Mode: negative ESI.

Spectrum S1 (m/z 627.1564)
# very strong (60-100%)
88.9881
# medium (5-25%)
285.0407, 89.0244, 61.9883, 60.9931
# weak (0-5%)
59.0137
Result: Unknown. Collision energy 27.5.

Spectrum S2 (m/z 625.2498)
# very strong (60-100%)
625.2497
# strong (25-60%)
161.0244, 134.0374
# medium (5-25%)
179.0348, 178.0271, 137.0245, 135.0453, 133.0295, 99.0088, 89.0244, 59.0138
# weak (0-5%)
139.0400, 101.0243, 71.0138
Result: Likely formula C30H42O14 ([M-H]-, ion C30H41O14-). Confidence 0.97. Collision energy 27.5.
Peaks:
- m/z 625.2497 C30H41O14- precursor
- m/z 179.0348 C9H7O4-
- m/z 178.0271 C9H6O4-•
- m/z 161.0244 C9H5O3-
- m/z 139.0400 C7H7O3-
- m/z 137.0245 C7H5O3-
- m/z 135.0453 C8H7O2-
- m/z 134.0374 C8H6O2-•
- m/z 133.0295 C8H5O2-
- m/z 101.0243 C4H5O3-
- m/z 99.0088 C4H3O3-
- m/z 89.0244 C3H5O3-
- m/z 71.0138 C3H3O2-
- m/z 59.0138 C2H3O2-

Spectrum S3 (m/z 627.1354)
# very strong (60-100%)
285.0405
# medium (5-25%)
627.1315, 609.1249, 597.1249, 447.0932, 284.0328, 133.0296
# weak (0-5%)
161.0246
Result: Likely formula C30H28O15 ([M-H]-, ion C30H27O15-). Confidence 0.99. Collision energy 27.5.
Peaks:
- m/z 627.1315 C30H27O15- precursor
- m/z 609.1249 C30H25O14-
- m/z 597.1249 C29H25O14-
- m/z 447.0932 C21H19O11-
- m/z 285.0405 C15H9O6-
- m/z 161.0246 C9H5O3-
- m/z 133.0296 C8H5O2-

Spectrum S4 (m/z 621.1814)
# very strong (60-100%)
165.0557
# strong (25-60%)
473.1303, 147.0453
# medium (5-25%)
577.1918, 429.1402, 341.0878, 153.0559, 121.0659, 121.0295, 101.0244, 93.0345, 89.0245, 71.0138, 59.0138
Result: Likely formula C29H34O15 ([M-H]-, ion C29H33O15-). Confidence 0.97. Collision energy 27.5.
Peaks:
- m/z 473.1303 C20H25O13-
- m/z 429.1402 C19H25O11-
- m/z 341.0878 C15H17O9-
- m/z 165.0557 C9H9O3-
- m/z 153.0559 C8H9O3-
- m/z 147.0453 C9H7O2-
- m/z 121.0659 C8H9O-
- m/z 121.0295 C7H5O2-
- m/z 101.0244 C4H5O3-
- m/z 93.0345 C6H5O-
- m/z 89.0245 C3H5O3-
- m/z 71.0138 C3H3O2-
- m/z 59.0138 C2H3O2-

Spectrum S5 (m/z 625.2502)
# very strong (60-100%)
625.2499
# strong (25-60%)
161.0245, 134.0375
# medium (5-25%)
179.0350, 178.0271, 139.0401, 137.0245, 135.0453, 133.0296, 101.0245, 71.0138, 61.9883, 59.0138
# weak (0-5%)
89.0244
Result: Composition C30H41O14-; not identified further. Confidence 0.97. Collision energy 27.5.
Peaks:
- m/z 625.2499 C30H41O14- precursor
- m/z 179.0350 C9H7O4-
- m/z 178.0271 C9H6O4-•
- m/z 161.0245 C9H5O3-
- m/z 139.0401 C7H7O3-
- m/z 137.0245 C7H5O3-
- m/z 135.0453 C8H7O2-
- m/z 134.0375 C8H6O2-•
- m/z 133.0296 C8H5O2-
- m/z 101.0245 C4H5O3-
- m/z 89.0244 C3H5O3-
- m/z 71.0138 C3H3O2-
- m/z 59.0138 C2H3O2-

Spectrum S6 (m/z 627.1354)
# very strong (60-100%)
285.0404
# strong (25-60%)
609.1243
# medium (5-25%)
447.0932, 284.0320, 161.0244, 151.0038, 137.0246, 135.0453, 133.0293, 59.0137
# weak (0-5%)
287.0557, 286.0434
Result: Likely formula C30H28O15 ([M-H]-, ion C30H27O15-). Likely class: Flavonoids. Confidence 0.99. Collision energy 27.5.
Peaks:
- m/z 609.1243 C30H25O14-
- m/z 447.0932 C21H19O11-
- m/z 287.0557 C15H11O6-
- m/z 285.0404 C15H9O6-
- m/z 161.0244 C9H5O3-
- m/z 137.0246 C7H5O3-
- m/z 135.0453 C8H7O2-
- m/z 133.0293 C8H5O2-
- m/z 59.0137 C2H3O2-

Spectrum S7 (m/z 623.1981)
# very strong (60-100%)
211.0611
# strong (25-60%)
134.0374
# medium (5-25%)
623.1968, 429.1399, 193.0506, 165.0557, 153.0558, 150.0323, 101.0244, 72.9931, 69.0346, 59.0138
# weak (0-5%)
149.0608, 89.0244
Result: Likely formula C29H36O15 ([M-H]-, ion C29H35O15-). Confidence 0.92. Collision energy 27.5.
Peaks:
- m/z 623.1968 C29H35O15- precursor
- m/z 429.1399 C19H25O11-
- m/z 211.0611 C10H11O5-
- m/z 193.0506 C10H9O4-
- m/z 165.0557 C9H9O3-
- m/z 153.0558 C8H9O3-
- m/z 150.0323 C8H6O3-•
- m/z 149.0608 C9H9O2-
- m/z 134.0374 C8H6O2-•
- m/z 101.0244 C4H5O3-
- m/z 89.0244 C3H5O3-
- m/z 72.9931 C2HO3-
- m/z 69.0346 C4H5O-
- m/z 59.0138 C2H3O2-

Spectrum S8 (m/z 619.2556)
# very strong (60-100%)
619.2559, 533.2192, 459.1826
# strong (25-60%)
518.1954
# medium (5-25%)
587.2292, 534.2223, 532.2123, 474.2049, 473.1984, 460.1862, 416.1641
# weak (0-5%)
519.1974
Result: No confident match or formula. Collision energy 27.5.

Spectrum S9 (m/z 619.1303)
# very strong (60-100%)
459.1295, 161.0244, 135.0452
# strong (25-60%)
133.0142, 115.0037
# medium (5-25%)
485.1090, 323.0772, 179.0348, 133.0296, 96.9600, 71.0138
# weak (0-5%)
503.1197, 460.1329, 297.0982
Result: Likely formula C28H28O16 ([M-H]-, ion C28H27O16-). Confidence 0.99. Collision energy 27.5.
Peaks:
- m/z 503.1197 C24H23O12-
- m/z 485.1090 C24H21O11-
- m/z 459.1295 C23H23O10-
- m/z 323.0772 C15H15O8-
- m/z 297.0982 C14H17O7-
- m/z 179.0348 C9H7O4-
- m/z 161.0244 C9H5O3-
- m/z 135.0452 C8H7O2-
- m/z 133.0296 C8H5O2-
- m/z 133.0142 C4H5O5-
- m/z 115.0037 C4H3O4-
- m/z 71.0138 C3H3O2-

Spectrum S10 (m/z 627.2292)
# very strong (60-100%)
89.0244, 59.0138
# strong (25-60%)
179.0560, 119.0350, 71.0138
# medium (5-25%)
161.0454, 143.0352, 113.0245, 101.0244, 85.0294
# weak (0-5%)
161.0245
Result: Likely formula C28H38O13 ([M+HCOO]-, ion C29H39O15-). Confidence 0.83. Collision energy 27.5.
Ranked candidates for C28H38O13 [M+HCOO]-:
- COc1cc(C(OC2OC(CO)C(O)C(O)C2O)C(C)Oc2c(OC)cc(C=CCO)cc2OC)cc(OC)c1O (in silico) 0.10
- something else 0.90
Peaks:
- m/z 179.0560 C6H11O6-
- m/z 161.0454 C6H9O5-
- m/z 161.0245 C9H5O3-
- m/z 143.0352 C6H7O4-
- m/z 119.0350 C4H7O4-
- m/z 113.0245 C5H5O3-
- m/z 101.0244 C4H5O3-
- m/z 89.0244 C3H5O3-
- m/z 85.0294 C4H5O2-
- m/z 71.0138 C3H3O2-
- m/z 59.0138 C2H3O2-

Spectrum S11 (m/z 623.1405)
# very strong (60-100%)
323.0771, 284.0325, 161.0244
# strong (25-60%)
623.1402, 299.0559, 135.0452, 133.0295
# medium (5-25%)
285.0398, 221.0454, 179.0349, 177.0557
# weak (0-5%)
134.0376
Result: Composition C31H27O14-; not identified further. Confidence 1.00. Collision energy 27.5.
Peaks:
- m/z 623.1402 C31H27O14- precursor
- m/z 323.0771 C15H15O8-
- m/z 299.0559 C16H11O6-
- m/z 284.0325 C15H8O6-•
- m/z 221.0454 C11H9O5-
- m/z 179.0349 C9H7O4-
- m/z 177.0557 C10H9O3-
- m/z 161.0244 C9H5O3-
- m/z 135.0452 C8H7O2-
- m/z 133.0295 C8H5O2-

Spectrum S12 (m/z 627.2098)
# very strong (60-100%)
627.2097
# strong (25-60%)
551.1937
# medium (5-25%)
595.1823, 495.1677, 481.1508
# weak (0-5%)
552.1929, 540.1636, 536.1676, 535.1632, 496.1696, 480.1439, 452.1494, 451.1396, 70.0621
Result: No confident match or formula. Collision energy 27.5.

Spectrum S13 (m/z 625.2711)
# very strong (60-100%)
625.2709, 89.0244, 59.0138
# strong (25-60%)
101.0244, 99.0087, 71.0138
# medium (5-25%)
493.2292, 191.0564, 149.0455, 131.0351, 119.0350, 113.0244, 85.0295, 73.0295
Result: Likely formula C27H46O16 ([M-H]-, ion C27H45O16-). Confidence 0.96. Collision energy 27.5.
Peaks:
- m/z 625.2709 C27H45O16- precursor
- m/z 493.2292 C22H37O12-
- m/z 191.0564 C7H11O6-
- m/z 149.0455 C5H9O5-
- m/z 131.0351 C5H7O4-
- m/z 119.0350 C4H7O4-
- m/z 113.0244 C5H5O3-
- m/z 101.0244 C4H5O3-
- m/z 99.0087 C4H3O3-
- m/z 89.0244 C3H5O3-
- m/z 85.0295 C4H5O2-
- m/z 73.0295 C3H5O2-
- m/z 71.0138 C3H3O2-
- m/z 59.0138 C2H3O2-

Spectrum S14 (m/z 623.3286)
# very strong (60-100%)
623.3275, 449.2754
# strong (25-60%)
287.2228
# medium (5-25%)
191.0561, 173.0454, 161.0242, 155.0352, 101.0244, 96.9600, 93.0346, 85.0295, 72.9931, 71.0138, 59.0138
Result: Composition C29H51O14-; not identified further. Confidence 0.99. Collision energy 27.5.
Peaks:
- m/z 623.3275 C29H51O14- precursor
- m/z 449.2754 C22H41O9-
- m/z 287.2228 C16H31O4-
- m/z 191.0561 C7H11O6-
- m/z 173.0454 C7H9O5-
- m/z 161.0242 C9H5O3-
- m/z 155.0352 C7H7O4-
- m/z 101.0244 C4H5O3-
- m/z 93.0346 C6H5O-
- m/z 85.0295 C4H5O2-
- m/z 72.9931 C2HO3-
- m/z 71.0138 C3H3O2-
- m/z 59.0138 C2H3O2-

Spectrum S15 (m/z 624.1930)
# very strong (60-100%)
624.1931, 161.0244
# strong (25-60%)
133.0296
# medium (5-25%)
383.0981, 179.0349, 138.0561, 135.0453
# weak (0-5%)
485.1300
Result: Formula C28H35NO15 ([M-H]-), rings plus double bonds: 12. No structure assigned. Collision energy 27.5.
Peaks:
- m/z 624.1931 C28H34NO15- precursor
- m/z 485.1300 C21H25O13-
- m/z 383.0981 C17H19O10-
- m/z 179.0349 C9H7O4-
- m/z 161.0244 C9H5O3-
- m/z 138.0561 C7H8NO2-
- m/z 135.0453 C8H7O2-
- m/z 133.0296 C8H5O2-

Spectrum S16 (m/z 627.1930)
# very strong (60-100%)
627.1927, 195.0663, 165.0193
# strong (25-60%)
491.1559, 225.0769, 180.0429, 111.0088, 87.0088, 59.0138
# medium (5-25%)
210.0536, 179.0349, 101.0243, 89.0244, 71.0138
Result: Composition C28H35O16-; not identified further. Confidence 0.97. Collision energy 27.5.
Peaks:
- m/z 627.1927 C28H35O16- precursor
- m/z 491.1559 C24H27O11-
- m/z 225.0769 C11H13O5-
- m/z 210.0536 C10H10O5-•
- m/z 195.0663 C10H11O4-
- m/z 180.0429 C9H8O4-•
- m/z 179.0349 C9H7O4-
- m/z 165.0193 C8H5O4-
- m/z 111.0088 C5H3O3-
- m/z 101.0243 C4H5O3-
- m/z 89.0244 C3H5O3-
- m/z 87.0088 C3H3O3-
- m/z 71.0138 C3H3O2-
- m/z 59.0138 C2H3O2-

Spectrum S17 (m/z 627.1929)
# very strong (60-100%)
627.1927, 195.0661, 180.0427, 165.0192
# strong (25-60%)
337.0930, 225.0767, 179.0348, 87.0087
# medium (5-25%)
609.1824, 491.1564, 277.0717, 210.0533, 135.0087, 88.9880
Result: Composition C28H35O16-; not identified further. Confidence 0.97. Collision energy 27.5.
Peaks:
- m/z 627.1927 C28H35O16- precursor
- m/z 609.1824 C28H33O15-
- m/z 491.1564 C24H27O11-
- m/z 337.0930 C16H17O8-
- m/z 277.0717 C14H13O6-
- m/z 225.0767 C11H13O5-
- m/z 210.0533 C10H10O5-•
- m/z 195.0661 C10H11O4-
- m/z 180.0427 C9H8O4-•
- m/z 179.0348 C9H7O4-
- m/z 165.0192 C8H5O4-
- m/z 88.9880 C2HO4-
- m/z 87.0087 C3H3O3-

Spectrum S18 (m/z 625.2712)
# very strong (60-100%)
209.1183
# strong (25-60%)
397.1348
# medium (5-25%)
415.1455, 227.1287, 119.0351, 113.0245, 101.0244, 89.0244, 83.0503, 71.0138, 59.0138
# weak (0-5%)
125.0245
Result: Composition C27H45O16-; not identified further. Confidence 0.98. Collision energy 27.5.
Peaks:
- m/z 415.1455 C15H27O13-
- m/z 397.1348 C15H25O12-
- m/z 227.1287 C12H19O4-
- m/z 209.1183 C12H17O3-
- m/z 125.0245 C6H5O3-
- m/z 119.0351 C4H7O4-
- m/z 113.0245 C5H5O3-
- m/z 101.0244 C4H5O3-
- m/z 89.0244 C3H5O3-
- m/z 83.0503 C5H7O-
- m/z 71.0138 C3H3O2-
- m/z 59.0138 C2H3O2-

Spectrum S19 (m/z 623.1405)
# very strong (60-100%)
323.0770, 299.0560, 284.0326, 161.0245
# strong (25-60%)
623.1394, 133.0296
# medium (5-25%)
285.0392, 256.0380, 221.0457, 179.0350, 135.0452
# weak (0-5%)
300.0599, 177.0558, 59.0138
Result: Composition C31H27O14-; not identified further. Likely class: Flavonoids. Confidence 1.00. Collision energy 27.5.
Peaks:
- m/z 623.1394 C31H27O14- precursor
- m/z 323.0770 C15H15O8-
- m/z 299.0560 C16H11O6-
- m/z 284.0326 C15H8O6-•
- m/z 221.0457 C11H9O5-
- m/z 179.0350 C9H7O4-
- m/z 177.0558 C10H9O3-
- m/z 161.0245 C9H5O3-
- m/z 135.0452 C8H7O2-
- m/z 133.0296 C8H5O2-
- m/z 59.0138 C2H3O2-

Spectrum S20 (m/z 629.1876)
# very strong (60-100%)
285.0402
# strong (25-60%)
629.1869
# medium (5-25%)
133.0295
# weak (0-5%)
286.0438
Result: Likely formula C31H34O14 ([M-H]-, ion C31H33O14-). Confidence 0.98. Collision energy 27.5.
Peaks:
- m/z 629.1869 C31H33O14- precursor
- m/z 285.0402 C15H9O6-
- m/z 133.0295 C8H5O2-
